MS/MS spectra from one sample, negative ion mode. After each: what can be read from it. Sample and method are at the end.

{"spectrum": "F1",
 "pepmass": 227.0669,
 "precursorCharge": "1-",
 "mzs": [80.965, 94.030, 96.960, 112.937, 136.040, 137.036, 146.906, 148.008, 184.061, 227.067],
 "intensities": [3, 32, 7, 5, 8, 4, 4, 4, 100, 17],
 "ann": ["", "C5H4NO-", "", "", "C7H6NO2- (loss of C2H5NO3)", "C6H5N2O2- (loss of C3H6O3)", "", "", "C8H10NO4- (loss of HNCO)", "precursor"]}
Interpretation: deoxyuridine, O=c1ccn(C2CC(O)C(CO)O2)c(=O)[nH]1; C9H12N2O5, [M-H]-. No standard was run. Class: Pyrimidine nucleosides. RT 1.0 min. Energy setting: 30.
Structure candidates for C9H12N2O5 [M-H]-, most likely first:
- 90% deoxyuridine, O=c1ccn(C2CC(O)C(CO)O2)c(=O)[nH]1
- 10% not listed

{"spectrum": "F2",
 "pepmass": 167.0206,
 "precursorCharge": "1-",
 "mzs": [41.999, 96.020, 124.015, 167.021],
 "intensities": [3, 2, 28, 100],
 "ann": ["CNO- cyanate", "C3H2N3O- (loss of C2HNO2)", "C4H2N3O2- (loss of HNCO)", "precursor"]}
Interpretation: Uric acid, O=c1[nH]c(=O)c2[nH]c(O)nc2[nH]1; C5H4N4O3, [M-H]-. No standard was run. Class: Imidazopyrimidines. RT 1.1 min. Energy setting: 30.
Structure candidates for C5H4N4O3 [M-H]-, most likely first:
- 95% Uric acid, O=c1[nH]c(=O)c2[nH]c(O)nc2[nH]1
- 5% not listed

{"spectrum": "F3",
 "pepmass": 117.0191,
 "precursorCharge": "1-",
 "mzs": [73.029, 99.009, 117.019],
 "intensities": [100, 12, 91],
 "ann": ["C3H5O2- (loss of CO2)", "C4H3O3- (loss of H2O)", "precursor"]}
Interpretation: Ion formula C4H5O4-; adduct and structure open. RT 1.1 min. Energy setting: 30.

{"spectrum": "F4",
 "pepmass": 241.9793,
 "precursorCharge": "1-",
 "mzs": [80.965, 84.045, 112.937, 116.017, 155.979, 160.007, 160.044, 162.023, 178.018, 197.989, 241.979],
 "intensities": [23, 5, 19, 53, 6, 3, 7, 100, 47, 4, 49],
 "ann": ["HO3S-", "C4H6NO-", "HO3S2-", "C4H6NOS-", "C2H6NO3S2- (loss of C3H2O3)", "", "", "C5H8NO3S- (loss of SO3)", "C5H8NO4S- (loss of O2S)", "C4H8NO4S2- (loss of CO2)", "precursor"]}
Interpretation: C5H8NO6S2-; most likely C5H9NO6S2 as [M-H]-. No structure assigned. RT 1.1 min. Energy setting: 30.
Structure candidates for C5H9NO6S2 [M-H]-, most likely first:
- 22% CC(=O)NC(CSS(=O)(=O)O)C(=O)O (in silico)
- 78% not listed

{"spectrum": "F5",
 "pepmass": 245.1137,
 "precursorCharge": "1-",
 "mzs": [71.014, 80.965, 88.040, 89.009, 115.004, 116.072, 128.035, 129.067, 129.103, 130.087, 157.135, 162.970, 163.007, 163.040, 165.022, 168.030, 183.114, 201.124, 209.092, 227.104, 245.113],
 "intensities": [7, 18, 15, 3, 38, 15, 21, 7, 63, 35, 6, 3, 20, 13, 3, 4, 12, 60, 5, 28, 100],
 "ann": ["C3H3O2-", "", "C3H6NO2-", "", "C4H3O4-", "C5H10NO2-", "C5H6NO3-", "C5H9N2O2-", "C6H13N2O-", "C6H12NO2-", "C8H17N2O- (loss of C2O4)", "", "", "C9H7O3- (loss of CH10N2O2)", "", "C7H6NO4- (loss of C3H11NO)", "C9H15N2O2- (loss of CH2O3)", "C9H17N2O3- (loss of CO2)", "C10H13N2O3- (loss of 2 H2O)", "C10H15N2O4- (loss of H2O)", "precursor"]}
Interpretation: C10H17N2O5-; most likely C10H18N2O5 as [M-H]-. No structure assigned. Class: Carboxylic acids and derivatives. RT 1.1 min. Energy setting: 30.
Structure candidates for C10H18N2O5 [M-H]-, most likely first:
- 25% Ile-Asp, CCC(C)C(N)C(=O)NC(CC(=O)O)C(=O)O
- 19% Leu-Asp, CC(C)CC(N)C(=O)NC(CC(=O)O)C(=O)O
- 56% not listed

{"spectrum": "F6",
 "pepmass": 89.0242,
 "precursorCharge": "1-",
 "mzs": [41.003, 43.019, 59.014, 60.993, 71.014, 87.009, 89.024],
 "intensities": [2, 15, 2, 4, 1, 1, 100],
 "ann": ["C2HO- (loss of CH4O2)", "C2H3O- (loss of CH2O2)", "C2H3O2- (loss of CH2O)", "CHO3- (loss of C2H4)", "C3H3O2- (loss of H2O)", "", "precursor"]}
Interpretation: Ion formula C3H5O3-; adduct and structure open. May be an in-source fragment. RT 1.1 min. Energy setting: 30.

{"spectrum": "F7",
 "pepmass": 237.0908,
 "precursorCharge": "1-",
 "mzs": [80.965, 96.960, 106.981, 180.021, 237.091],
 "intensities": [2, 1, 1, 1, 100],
 "ann": ["HO3S-", "HO4S-", "C2H3O3S-", "", "precursor"]}
Interpretation: C8H17N2O4S-; most likely C8H18N2O4S as [M-H]-. No structure assigned. Class: Carboxylic acids and derivatives. RT 1.1 min. Energy setting: 30.

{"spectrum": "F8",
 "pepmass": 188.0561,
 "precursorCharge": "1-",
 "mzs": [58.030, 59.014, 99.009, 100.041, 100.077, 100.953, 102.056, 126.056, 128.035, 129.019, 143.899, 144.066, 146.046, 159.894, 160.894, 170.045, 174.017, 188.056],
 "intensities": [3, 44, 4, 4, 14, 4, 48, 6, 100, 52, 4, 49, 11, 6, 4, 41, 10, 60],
 "ann": ["C2H4NO-", "C2H3O2- acetate or sugar cross-ring ion", "", "C4H6NO2- (loss of C3H4O3)", "C5H10NO- (loss of C2O4)", "", "C4H8NO2- (loss of C3H2O3)", "C6H8NO2- (loss of CH2O3)", "C5H6NO3- (*CC(NC(C)=O)C(=O)O)", "", "", "C6H10NO3- (loss of CO2)", "C5H8NO4- (loss of C2H2O)", "", "", "C7H8NO4- (loss of H2O)", "", "precursor"]}
Interpretation: Level 2: N-acetyl-dl-glutamic acid | C7H11NO5 | [M-H]- | CC(=O)NC(CCC(=O)O)C(=O)O. RT 1.0 min. Energy setting: 30.

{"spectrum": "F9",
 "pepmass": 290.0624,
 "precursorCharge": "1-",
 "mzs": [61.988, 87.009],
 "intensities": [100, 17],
 "ann": ["", "C3H3O3-"]}
Interpretation: Formula only (level 4): ion C9H12N3O8-; adduct uncertain. RT 1.0 min. Energy setting: 30.

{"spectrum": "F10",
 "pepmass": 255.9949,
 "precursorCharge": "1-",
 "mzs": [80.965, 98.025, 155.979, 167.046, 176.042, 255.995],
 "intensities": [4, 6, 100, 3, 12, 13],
 "ann": ["HO3S-", "C4H4NO2-", "C2H6NO3S2-", "", "", "precursor"]}
Interpretation: C6H10NO6S2-; most likely C6H11NO6S2 as [M-H]-. No structure assigned. Class: Fatty Acyls. RT 1.0 min. Energy setting: 30.
Structure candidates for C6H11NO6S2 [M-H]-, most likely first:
- 23% O=C(O)CCC(=O)NCCSS(=O)(=O)O (in silico)
- 77% not listed

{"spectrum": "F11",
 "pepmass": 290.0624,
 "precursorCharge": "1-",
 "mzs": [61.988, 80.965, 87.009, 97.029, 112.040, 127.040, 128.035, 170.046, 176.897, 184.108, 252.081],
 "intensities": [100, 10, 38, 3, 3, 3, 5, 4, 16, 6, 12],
 "ann": ["", "", "C3H3O3-", "", "", "", "C5H6NO3-", "C7H8NO4-", "", "", ""]}
Interpretation: Precursor ion composition C9H12N3O8-; no structure assigned. RT 1.1 min. Energy setting: 30.

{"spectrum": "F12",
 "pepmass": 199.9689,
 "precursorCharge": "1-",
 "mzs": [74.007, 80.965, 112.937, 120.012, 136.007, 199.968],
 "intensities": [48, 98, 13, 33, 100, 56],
 "ann": ["C2H4NS-", "HO3S-", "HO3S2- (loss of C3H5NO2)", "C3H6NO2S- (loss of SO3)", "C3H6NO3S- (loss of O2S)", "precursor"]}
Interpretation: Cysteine-S-sulfate, C3H7NO5S2, [M-H]-, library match (level 2). SMILES NC(CSS(=O)(=O)O)C(=O)O. Compound class: Organic acids and derivatives / Carboxylic acids and derivatives. RT 1.0 min. Energy setting: 30.

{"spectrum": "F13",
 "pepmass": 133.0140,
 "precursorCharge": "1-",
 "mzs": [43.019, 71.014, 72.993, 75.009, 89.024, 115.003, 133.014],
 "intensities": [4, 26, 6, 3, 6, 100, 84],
 "ann": ["C2H3O- (loss of C2H2O4)", "C3H3O2- (loss of CH2O3)", "C2HO3- (loss of C2H4O2)", "", "C3H5O3- (loss of CO2)", "C4H3O4- (loss of H2O)", "precursor"]}
Interpretation: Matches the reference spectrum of Malic acid. Formula C4H6O5, ion [M-H]-, structure O=C(O)CC(O)C(=O)O. Isomers are not excluded. Class: Hydroxy acids and derivatives. RT 1.1 min. Energy setting: 30.

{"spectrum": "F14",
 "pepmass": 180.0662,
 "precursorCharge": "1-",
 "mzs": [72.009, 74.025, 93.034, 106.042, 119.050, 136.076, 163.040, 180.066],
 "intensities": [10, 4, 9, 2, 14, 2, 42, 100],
 "ann": ["C2H2NO2-", "C2H4NO2- glycinate", "C6H5O- (*c1ccc(O)cc1)", "", "C8H7O- (loss of CH3NO2)", "C8H10NO- (loss of CO2)", "C9H7O3- (loss of NH3)", "precursor"]}
Interpretation: Neutral formula C9H11NO3 ([M-H]-); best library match Tyrosine, SMILES NC(Cc1ccc(O)cc1)C(=O)O. RT 1.1 min. Energy setting: 30.

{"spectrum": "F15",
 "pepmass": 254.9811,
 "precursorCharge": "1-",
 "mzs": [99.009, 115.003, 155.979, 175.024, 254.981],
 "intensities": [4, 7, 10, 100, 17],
 "ann": ["", "C4H3O4-", "", "C6H7O6- (loss of SO3)", "precursor"]}
Interpretation: C6H7O9S-; most likely C6H8O9S as [M-H]-. No structure assigned. RT 1.0 min. Energy setting: 30.
Structure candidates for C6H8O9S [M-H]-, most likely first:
- 26% ascorbic acid 2-sulfate, O=C1OC(C(O)CO)C(O)=C1OS(=O)(=O)O
- 8% Ascorbic acid 3-sulfate, O=C1OC(C(O)CO)C(OS(=O)(=O)O)=C1O
- 66% not listed

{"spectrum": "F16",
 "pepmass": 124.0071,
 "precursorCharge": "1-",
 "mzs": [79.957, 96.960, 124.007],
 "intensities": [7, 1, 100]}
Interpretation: C2H6NO3S-; most likely C2H7NO3S as [M-H]-. No structure assigned. RT 1.0 min. Energy setting: 30.
Structure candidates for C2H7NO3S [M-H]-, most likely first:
- 22% Taurine, NCCS(=O)(=O)O
- 78% not listed

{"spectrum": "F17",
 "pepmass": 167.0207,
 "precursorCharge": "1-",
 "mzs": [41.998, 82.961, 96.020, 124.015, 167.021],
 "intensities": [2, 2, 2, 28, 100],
 "ann": ["", "", "C3H2N3O- (loss of C2HNO2)", "C4H2N3O2- (loss of HNCO)", "precursor"]}
Interpretation: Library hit: Uric acid; C5H4N4O3; [M-H]-; O=c1[nH]c(=O)c2[nH]c(=O)[nH]c2[nH]1. (Organoheterocyclic compounds > Imidazopyrimidines). RT 1.0 min. Energy setting: 30.

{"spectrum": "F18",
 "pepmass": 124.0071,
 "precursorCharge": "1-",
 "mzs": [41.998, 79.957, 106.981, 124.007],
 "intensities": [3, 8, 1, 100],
 "ann": ["CNO- (loss of CH6O2S)", "", "C2H3O3S- (loss of NH3)", "precursor"]}
Interpretation: [M-H]- of C2H7NO3S: Taurine, NCCS(=O)(=O)O, or an isomer much like it. Class: Organic sulfonic acids and derivatives. RT 1.1 min. Energy setting: 30.
Structure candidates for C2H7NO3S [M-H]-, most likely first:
- 47% Taurine, NCCS(=O)(=O)O
- 53% not listed

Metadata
Species: Mus musculus
Mass spectrometer: Thermo Orbitrap Exploris 120
Study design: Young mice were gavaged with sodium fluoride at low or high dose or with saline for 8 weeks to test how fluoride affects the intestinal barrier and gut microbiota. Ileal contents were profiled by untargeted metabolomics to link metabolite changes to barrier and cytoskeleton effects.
Run details: treatment: saline control (gavage); material: ileal contents; dose: 0 mg/kg; strain: C57BL/6J; extract: 80% methanol-water; time: 8 weeks
Project: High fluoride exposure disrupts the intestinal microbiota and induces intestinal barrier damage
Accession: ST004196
